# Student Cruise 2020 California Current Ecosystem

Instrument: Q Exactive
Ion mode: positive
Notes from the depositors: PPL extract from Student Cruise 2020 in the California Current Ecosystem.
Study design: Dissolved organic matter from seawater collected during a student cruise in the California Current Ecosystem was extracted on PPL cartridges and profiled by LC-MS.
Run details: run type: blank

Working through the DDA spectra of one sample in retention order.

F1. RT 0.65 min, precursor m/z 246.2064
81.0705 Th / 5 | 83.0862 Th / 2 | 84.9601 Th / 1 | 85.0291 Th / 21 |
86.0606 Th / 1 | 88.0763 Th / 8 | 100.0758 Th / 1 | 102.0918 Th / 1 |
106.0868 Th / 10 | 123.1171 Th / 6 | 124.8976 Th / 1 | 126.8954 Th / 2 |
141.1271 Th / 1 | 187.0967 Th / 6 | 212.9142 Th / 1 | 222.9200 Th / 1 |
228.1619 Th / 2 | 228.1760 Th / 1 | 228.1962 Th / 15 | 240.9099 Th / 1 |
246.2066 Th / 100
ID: Ion C13H28NO3+, likely [M+H]+ of C13H27NO3; structure open. Estimated probability 0.72.
Fragment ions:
- m/z 81.0705 C6H9+
- m/z 83.0862 C6H11+
- m/z 85.0291 C4H5O2+
- m/z 88.0763 C4H10NO+
- m/z 102.0918 C5H12NO+
- m/z 106.0868 C4H12NO2+
- m/z 123.1171 C9H15+
- m/z 141.1271 C9H17O+
- m/z 228.1962 C13H26NO2+
- m/z 246.2066 C13H28NO3+ (precursor)

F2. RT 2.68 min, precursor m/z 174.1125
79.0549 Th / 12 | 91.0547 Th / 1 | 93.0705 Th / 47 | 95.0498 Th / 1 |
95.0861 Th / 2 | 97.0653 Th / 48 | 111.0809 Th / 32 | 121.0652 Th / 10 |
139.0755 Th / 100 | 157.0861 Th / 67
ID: Ion C8H16NO3+, likely [M+NH4]+ of C8H12O3; structure open. Estimated probability 0.93.
Fragment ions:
- m/z 79.0549 C6H7+
- m/z 93.0705 C7H9+
- m/z 97.0653 C6H9O+
- m/z 111.0809 C7H11O+
- m/z 121.0652 C8H9O+
- m/z 139.0755 C8H11O2+
- m/z 157.0861 C8H13O3+

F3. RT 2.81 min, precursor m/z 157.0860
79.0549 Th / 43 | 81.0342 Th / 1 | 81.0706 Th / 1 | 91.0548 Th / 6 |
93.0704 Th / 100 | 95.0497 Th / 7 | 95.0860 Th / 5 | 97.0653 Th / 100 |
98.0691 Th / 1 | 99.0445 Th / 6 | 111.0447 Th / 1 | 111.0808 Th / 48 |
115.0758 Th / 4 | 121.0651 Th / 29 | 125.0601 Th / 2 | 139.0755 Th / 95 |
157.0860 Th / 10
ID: Ion formula C8H13O3+; adduct and structure open. Estimated probability 1.00.
Fragment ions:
- m/z 79.0549 C6H7+
- m/z 91.0548 C7H7+
- m/z 93.0704 C7H9+
- m/z 95.0497 C6H7O+
- m/z 95.0860 C7H11+
- m/z 97.0653 C6H9O+
- m/z 99.0445 C5H7O2+
- m/z 111.0808 C7H11O+
- m/z 121.0651 C8H9O+
- m/z 139.0755 C8H11O2+
- m/z 157.0860 C8H13O3+ (precursor)

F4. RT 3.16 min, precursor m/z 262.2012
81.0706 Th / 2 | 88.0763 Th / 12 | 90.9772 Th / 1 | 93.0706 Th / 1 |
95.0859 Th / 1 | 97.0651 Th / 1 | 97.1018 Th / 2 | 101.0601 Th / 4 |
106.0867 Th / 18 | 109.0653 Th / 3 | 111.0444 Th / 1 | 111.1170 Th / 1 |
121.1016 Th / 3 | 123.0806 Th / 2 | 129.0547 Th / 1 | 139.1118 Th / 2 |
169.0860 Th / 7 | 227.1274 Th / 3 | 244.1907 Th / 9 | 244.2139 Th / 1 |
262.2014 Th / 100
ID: Ion C13H28NO4+, likely [M+H]+ of C13H27NO4; structure open. Estimated probability 0.84.
Fragment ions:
- m/z 81.0706 C6H9+
- m/z 88.0763 C4H10NO+
- m/z 97.0651 C6H9O+
- m/z 97.1018 C7H13+
- m/z 101.0601 C5H9O2+
- m/z 106.0867 C4H12NO2+
- m/z 109.0653 C7H9O+
- m/z 111.0444 C6H7O2+
- m/z 121.1016 C9H13+
- m/z 123.0806 C8H11O+
- m/z 129.0547 C6H9O3+
- m/z 139.1118 C9H15O+
- m/z 244.1907 C13H26NO3+
- m/z 262.2014 C13H28NO4+ (precursor)

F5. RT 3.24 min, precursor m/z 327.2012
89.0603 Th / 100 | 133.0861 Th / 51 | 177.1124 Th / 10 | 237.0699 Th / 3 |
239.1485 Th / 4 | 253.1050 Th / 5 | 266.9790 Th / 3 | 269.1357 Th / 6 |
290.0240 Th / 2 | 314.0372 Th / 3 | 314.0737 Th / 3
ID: Best structure, with high confidence: heptaethylene glycol, OCCOCCOCCOCCOCCOCCOCCO (C14H30O8, [M+H]+). Estimated probability 0.95.
Fragment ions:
- m/z 89.0603 C4H9O2+ from *CCOCCO
- m/z 133.0861 C6H13O3+ from *CCOCCOCCO
- m/z 177.1124 C8H17O4+ from *CCOCCOCCOCCO
Structure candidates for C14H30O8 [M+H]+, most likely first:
- heptaethylene glycol, OCCOCCOCCOCCOCCOCCOCCO, p=95%
- other, p=5%

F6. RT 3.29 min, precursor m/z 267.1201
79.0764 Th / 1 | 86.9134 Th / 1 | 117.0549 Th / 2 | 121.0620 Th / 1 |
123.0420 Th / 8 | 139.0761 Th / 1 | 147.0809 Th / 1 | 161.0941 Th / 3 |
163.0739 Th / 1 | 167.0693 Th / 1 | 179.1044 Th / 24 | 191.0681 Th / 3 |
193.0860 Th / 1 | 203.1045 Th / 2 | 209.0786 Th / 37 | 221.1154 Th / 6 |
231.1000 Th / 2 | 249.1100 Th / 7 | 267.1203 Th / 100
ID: Ion C12H20NaO5+, likely [M+Na]+ of C12H20O5; structure open. Estimated probability 0.90.
Fragment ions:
- m/z 117.0549 C5H9O3+
- m/z 123.0420 C5H8NaO2+
- m/z 161.0941 C9H14NaO+
- m/z 179.1044 C9H16NaO2+
- m/z 191.0681 C9H12NaO3+
- m/z 203.1045 C11H16NaO2+
- m/z 209.0786 C9H14NaO4+
- m/z 221.1154 C11H18NaO3+
- m/z 249.1100 C12H18NaO4+
- m/z 267.1203 C12H20NaO5+ (precursor)

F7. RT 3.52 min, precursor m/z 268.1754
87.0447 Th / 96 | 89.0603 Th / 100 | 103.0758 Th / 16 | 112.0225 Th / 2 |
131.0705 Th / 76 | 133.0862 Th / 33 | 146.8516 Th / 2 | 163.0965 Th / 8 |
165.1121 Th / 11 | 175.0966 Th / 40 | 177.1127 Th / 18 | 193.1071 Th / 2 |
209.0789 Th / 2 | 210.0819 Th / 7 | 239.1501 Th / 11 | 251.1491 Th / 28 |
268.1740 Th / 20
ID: Ion C11H26NO6+, likely [M+NH4]+ of C11H22O6; structure open. Estimated probability 0.95.
Fragment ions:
- m/z 87.0447 C4H7O2+
- m/z 89.0603 C4H9O2+
- m/z 103.0758 C5H11O2+
- m/z 131.0705 C6H11O3+
- m/z 133.0862 C6H13O3+
- m/z 163.0965 C7H15O4+
- m/z 165.1121 C7H17O4+
- m/z 175.0966 C8H15O4+
- m/z 177.1127 C8H17O4+
- m/z 239.1501 C10H23O6+
- m/z 251.1491 C11H23O6+
- m/z 268.1740 C11H26NO6+ (precursor)
Structure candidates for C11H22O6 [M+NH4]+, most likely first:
- COCCOCCOCCOCCOCC=O, p=22%
- methyl 3-[2-[2-(2-methoxyethoxy)ethoxy]ethoxy]propanoate, COCCOCCOCCOCCC(=O)OC, p=14%
- other, p=64%

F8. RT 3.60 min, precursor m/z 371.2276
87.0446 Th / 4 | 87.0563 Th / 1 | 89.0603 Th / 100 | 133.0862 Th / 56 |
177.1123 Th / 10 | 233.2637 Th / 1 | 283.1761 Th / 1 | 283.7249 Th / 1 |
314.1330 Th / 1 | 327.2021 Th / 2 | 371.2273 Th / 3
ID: Ion formula C16H35O9+; adduct and structure open. Estimated probability 0.99.
Fragment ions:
- m/z 89.0603 C4H9O2+
- m/z 133.0862 C6H13O3+
- m/z 177.1123 C8H17O4+
- m/z 371.2273 C16H35O9+ (precursor)

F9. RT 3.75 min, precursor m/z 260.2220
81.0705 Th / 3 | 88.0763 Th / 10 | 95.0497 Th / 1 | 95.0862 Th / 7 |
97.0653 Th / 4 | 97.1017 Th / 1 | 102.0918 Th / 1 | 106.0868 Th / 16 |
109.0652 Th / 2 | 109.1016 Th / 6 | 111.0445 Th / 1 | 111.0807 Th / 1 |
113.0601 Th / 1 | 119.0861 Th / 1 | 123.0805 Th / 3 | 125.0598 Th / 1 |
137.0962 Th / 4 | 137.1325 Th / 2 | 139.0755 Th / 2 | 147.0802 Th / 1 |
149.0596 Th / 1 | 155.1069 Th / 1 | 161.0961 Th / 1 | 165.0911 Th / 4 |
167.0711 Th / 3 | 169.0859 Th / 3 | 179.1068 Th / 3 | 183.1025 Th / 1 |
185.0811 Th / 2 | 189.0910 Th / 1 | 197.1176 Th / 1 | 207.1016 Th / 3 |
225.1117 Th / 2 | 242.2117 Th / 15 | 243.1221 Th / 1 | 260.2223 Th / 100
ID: Ion formula C14H30NO3+; adduct and structure open. Estimated probability 0.99.
Fragment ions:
- m/z 81.0705 C6H9+
- m/z 88.0763 C4H10NO+
- m/z 95.0497 C6H7O+
- m/z 95.0862 C7H11+
- m/z 97.0653 C6H9O+
- m/z 97.1017 C7H13+
- m/z 106.0868 C4H12NO2+
- m/z 109.0652 C7H9O+
- m/z 109.1016 C8H13+
- m/z 111.0445 C6H7O2+
- m/z 111.0807 C7H11O+
- m/z 113.0601 C6H9O2+
- m/z 119.0861 C9H11+
- m/z 123.0805 C8H11O+
- m/z 125.0598 C7H9O2+
- m/z 137.0962 C9H13O+
- m/z 137.1325 C10H17+
- m/z 139.0755 C8H11O2+
- m/z 242.2117 C14H28NO2+
- m/z 260.2223 C14H30NO3+ (precursor)

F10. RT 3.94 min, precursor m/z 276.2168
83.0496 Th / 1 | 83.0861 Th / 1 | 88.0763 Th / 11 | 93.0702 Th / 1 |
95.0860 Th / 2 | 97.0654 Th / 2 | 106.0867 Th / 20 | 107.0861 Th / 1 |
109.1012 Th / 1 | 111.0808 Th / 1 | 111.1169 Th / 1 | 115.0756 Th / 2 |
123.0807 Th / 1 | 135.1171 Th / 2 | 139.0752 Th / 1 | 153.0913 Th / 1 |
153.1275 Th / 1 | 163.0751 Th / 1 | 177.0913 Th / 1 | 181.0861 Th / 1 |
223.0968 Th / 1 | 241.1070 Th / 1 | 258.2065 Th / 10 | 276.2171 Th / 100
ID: Ion C14H30NO4+, likely [M+H]+ of C14H29NO4; structure open. Class: Fatty Acyls. Estimated probability 0.95.
Fragment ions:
- m/z 83.0861 C6H11+
- m/z 88.0763 C4H10NO+
- m/z 93.0702 C7H9+
- m/z 95.0860 C7H11+
- m/z 97.0654 C6H9O+
- m/z 106.0867 C4H12NO2+
- m/z 107.0861 C8H11+
- m/z 111.0808 C7H11O+
- m/z 115.0756 C6H11O2+
- m/z 123.0807 C8H11O+
- m/z 135.1171 C10H15+
- m/z 139.0752 C8H11O2+
- m/z 258.2065 C14H28NO3+
- m/z 276.2171 C14H30NO4+ (precursor)

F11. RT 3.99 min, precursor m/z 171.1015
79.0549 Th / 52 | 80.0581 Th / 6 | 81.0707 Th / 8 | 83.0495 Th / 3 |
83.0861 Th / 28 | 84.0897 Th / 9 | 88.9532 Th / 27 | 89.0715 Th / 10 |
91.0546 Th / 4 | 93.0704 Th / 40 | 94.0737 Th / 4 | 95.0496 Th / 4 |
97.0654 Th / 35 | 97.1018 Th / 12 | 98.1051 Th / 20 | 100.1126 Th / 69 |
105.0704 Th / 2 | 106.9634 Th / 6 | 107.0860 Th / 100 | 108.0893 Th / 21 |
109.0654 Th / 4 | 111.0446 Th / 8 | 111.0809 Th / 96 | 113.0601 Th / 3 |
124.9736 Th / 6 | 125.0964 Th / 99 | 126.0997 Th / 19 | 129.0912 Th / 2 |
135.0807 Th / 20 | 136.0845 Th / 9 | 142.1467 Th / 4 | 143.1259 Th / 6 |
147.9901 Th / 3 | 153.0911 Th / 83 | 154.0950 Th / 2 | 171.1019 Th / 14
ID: Ion formula C9H15O3+; adduct and structure open. Estimated probability 1.00.
Fragment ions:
- m/z 79.0549 C6H7+
- m/z 81.0707 C6H9+
- m/z 83.0861 C6H11+
- m/z 91.0546 C7H7+
- m/z 93.0704 C7H9+
- m/z 97.0654 C6H9O+
- m/z 97.1018 C7H13+
- m/z 107.0860 C8H11+
- m/z 109.0654 C7H9O+
- m/z 111.0446 C6H7O2+
- m/z 111.0809 C7H11O+
- m/z 125.0964 C8H13O+
- m/z 135.0807 C9H11O+
- m/z 153.0911 C9H13O2+
- m/z 171.1019 C9H15O3+ (precursor)

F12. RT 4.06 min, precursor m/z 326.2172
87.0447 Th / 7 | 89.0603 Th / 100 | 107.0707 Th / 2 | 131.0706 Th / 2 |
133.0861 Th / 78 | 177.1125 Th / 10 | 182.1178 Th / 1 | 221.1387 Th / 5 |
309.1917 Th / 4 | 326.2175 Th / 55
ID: Ion C14H32NO7+, likely [M+NH4]+ of C14H28O7; structure open. Estimated probability 0.93.
Fragment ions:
- m/z 87.0447 C4H7O2+
- m/z 89.0603 C4H9O2+
- m/z 133.0861 C6H13O3+
- m/z 177.1125 C8H17O4+
- m/z 221.1387 C10H21O5+
- m/z 326.2175 C14H32NO7+ (precursor)
Structure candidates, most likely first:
- 21-Crown-7, C1COCCOCCOCCOCCOCCOCCO1 as [M+NH4]+, p=45%
- C=COCCOCCOCCOCCOCCOCCO as [M+NH4]+, p=12%
- 2-methyl-1,3,6,9,12,15,18-heptaoxacycloicosane, CC1OCCOCCOCCOCCOCCOCCO1 as [M+NH4]+, p=7%
- NCCOCCOCCOCCOCCOCCOCCO as [M+H]+, p=3%
- other, p=33%

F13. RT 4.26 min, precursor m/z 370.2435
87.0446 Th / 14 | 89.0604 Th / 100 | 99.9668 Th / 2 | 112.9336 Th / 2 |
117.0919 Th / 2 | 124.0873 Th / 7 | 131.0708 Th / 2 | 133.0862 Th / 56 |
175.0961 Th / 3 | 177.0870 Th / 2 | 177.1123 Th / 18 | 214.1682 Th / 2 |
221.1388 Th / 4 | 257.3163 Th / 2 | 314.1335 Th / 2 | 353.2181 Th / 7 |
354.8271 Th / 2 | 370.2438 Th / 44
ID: Ion C16H36NO8+, likely [M+NH4]+ of C16H32O8; structure open. Estimated probability 0.89.
Fragment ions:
- m/z 87.0446 C4H7O2+
- m/z 89.0604 C4H9O2+
- m/z 133.0862 C6H13O3+
- m/z 177.1123 C8H17O4+
- m/z 221.1388 C10H21O5+
- m/z 353.2181 C16H33O8+
- m/z 370.2438 C16H36NO8+ (precursor)
Structure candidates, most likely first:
- 1,4,7,10,13,16,19,22-octaoxacyclotetracosane, C1COCCOCCOCCOCCOCCOCCOCCO1 as [M+NH4]+, p=35%
- NCCOCCOCCOCCOCCOCCOCCOCCO as [M+H]+, p=4%
- other, p=61%

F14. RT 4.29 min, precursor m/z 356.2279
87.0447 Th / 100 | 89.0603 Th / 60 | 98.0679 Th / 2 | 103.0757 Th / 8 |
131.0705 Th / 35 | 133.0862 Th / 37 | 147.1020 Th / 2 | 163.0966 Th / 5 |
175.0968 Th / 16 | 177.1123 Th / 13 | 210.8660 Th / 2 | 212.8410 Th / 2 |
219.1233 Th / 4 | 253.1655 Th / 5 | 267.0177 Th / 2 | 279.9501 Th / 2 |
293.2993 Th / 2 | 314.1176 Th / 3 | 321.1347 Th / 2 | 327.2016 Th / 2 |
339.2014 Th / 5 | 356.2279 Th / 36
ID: Ion C15H34NO8+, likely [M+NH4]+ of C15H30O8; structure open. Estimated probability 0.92.
Fragment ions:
- m/z 87.0447 C4H7O2+
- m/z 89.0603 C4H9O2+
- m/z 103.0757 C5H11O2+
- m/z 131.0705 C6H11O3+
- m/z 133.0862 C6H13O3+
- m/z 163.0966 C7H15O4+
- m/z 175.0968 C8H15O4+
- m/z 177.1123 C8H17O4+
- m/z 253.1655 C11H25O6+
- m/z 339.2014 C15H31O8+
- m/z 356.2279 C15H34NO8+ (precursor)
Structure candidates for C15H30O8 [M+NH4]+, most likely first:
- COCCOCCOCCOCCOCCOCCC(=O)OC, p=40%
- COCCOCCOCCOCCOCCOCCOCC=O, p=4%
- other, p=56%

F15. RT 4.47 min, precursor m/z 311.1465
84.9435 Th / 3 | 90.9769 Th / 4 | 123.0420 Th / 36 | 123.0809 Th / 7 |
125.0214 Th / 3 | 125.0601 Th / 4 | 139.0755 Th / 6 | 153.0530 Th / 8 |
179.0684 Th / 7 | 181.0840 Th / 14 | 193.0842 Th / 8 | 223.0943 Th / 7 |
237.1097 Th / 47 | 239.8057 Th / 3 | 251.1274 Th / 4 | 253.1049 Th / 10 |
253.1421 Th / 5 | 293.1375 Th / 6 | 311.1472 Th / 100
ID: Ion C14H24NaO6+, likely [M+Na]+ of C14H24O6; structure open. Estimated probability 0.94.
Fragment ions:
- m/z 123.0420 C5H8NaO2+
- m/z 123.0809 C8H11O+
- m/z 125.0214 C4H6NaO3+
- m/z 125.0601 C7H9O2+
- m/z 139.0755 C8H11O2+
- m/z 153.0530 C6H10NaO3+
- m/z 179.0684 C8H12NaO3+
- m/z 181.0840 C8H14NaO3+
- m/z 193.0842 C9H14NaO3+
- m/z 223.0943 C10H16NaO4+
- m/z 237.1097 C11H18NaO4+
- m/z 253.1049 C11H18NaO5+
- m/z 253.1421 C12H22NaO4+
- m/z 293.1375 C14H22NaO5+
- m/z 311.1472 C14H24NaO6+ (precursor)

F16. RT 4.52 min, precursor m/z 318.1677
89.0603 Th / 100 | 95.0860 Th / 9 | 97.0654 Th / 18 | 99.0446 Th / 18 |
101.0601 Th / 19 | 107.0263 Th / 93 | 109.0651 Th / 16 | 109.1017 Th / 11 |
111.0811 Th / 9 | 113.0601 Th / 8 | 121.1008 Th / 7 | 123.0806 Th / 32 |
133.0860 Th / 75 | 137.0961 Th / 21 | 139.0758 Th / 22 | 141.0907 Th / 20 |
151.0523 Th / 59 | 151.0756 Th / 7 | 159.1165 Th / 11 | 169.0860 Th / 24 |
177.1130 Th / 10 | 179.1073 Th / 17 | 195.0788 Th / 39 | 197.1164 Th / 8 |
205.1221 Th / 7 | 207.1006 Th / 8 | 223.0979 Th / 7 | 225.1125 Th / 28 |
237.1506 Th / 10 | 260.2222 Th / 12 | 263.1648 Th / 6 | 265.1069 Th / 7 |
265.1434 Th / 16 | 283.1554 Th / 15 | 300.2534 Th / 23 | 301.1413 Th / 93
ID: Ion formula C12H29ClNO6+; adduct and structure open. Class: Organooxygen compounds. Estimated probability 0.98.
Fragment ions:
- m/z 89.0603 C4H9O2+
- m/z 95.0860 C7H11+
- m/z 97.0654 C6H9O+
- m/z 99.0446 C5H7O2+
- m/z 101.0601 C5H9O2+
- m/z 107.0263 C4H8ClO+
- m/z 109.0651 C7H9O+
- m/z 109.1017 C8H13+
- m/z 111.0811 C7H11O+
- m/z 113.0601 C6H9O2+
- m/z 121.1008 C9H13+
- m/z 123.0806 C8H11O+
- m/z 133.0860 C6H13O3+
- m/z 137.0961 C9H13O+
- m/z 139.0758 C8H11O2+
- m/z 141.0907 C8H13O2+
- m/z 151.0523 C6H12ClO2+
- m/z 151.0756 C9H11O2+
- m/z 159.1165 C12H15+
- m/z 169.0860 C9H13O3+
- m/z 301.1413 C12H26ClO6+

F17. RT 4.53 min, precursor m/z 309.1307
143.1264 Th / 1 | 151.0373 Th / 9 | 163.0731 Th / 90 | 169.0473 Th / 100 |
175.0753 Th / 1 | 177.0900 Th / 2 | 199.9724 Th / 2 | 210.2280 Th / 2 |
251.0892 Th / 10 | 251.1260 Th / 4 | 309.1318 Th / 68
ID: Ion C14H22NaO6+, likely [M+Na]+ of C14H22O6; structure open. Estimated probability 0.99.
Fragment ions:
- m/z 151.0373 C6H8NaO3+
- m/z 163.0731 C8H12NaO2+
- m/z 169.0473 C6H10NaO4+
- m/z 251.0892 C11H16NaO5+
- m/z 251.1260 C12H20NaO4+
- m/z 309.1318 C14H22NaO6+ (precursor)

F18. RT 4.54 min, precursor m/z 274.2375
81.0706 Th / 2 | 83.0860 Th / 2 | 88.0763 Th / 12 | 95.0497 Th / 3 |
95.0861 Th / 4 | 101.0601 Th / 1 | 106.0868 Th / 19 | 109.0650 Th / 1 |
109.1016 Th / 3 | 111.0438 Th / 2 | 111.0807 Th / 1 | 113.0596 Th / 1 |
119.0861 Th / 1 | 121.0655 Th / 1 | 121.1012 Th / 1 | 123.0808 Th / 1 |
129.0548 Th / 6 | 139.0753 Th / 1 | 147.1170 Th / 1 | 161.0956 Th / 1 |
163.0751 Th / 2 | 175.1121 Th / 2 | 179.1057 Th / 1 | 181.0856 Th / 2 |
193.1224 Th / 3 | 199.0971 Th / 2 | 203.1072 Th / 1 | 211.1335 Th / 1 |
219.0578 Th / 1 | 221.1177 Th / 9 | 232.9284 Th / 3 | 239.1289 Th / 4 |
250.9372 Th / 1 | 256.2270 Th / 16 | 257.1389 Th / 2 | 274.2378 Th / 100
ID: Ion formula C15H32NO3+; adduct and structure open. Estimated probability 1.00.
Fragment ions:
- m/z 81.0706 C6H9+
- m/z 83.0860 C6H11+
- m/z 88.0763 C4H10NO+
- m/z 95.0497 C6H7O+
- m/z 95.0861 C7H11+
- m/z 101.0601 C5H9O2+
- m/z 106.0868 C4H12NO2+
- m/z 109.0650 C7H9O+
- m/z 109.1016 C8H13+
- m/z 111.0438 C6H7O2+
- m/z 111.0807 C7H11O+
- m/z 113.0596 C6H9O2+
- m/z 119.0861 C9H11+
- m/z 121.0655 C8H9O+
- m/z 121.1012 C9H13+
- m/z 123.0808 C8H11O+
- m/z 129.0548 C6H9O3+
- m/z 139.0753 C8H11O2+
- m/z 147.1170 C11H15+
- m/z 256.2270 C15H30NO2+
- m/z 274.2378 C15H32NO3+ (precursor)
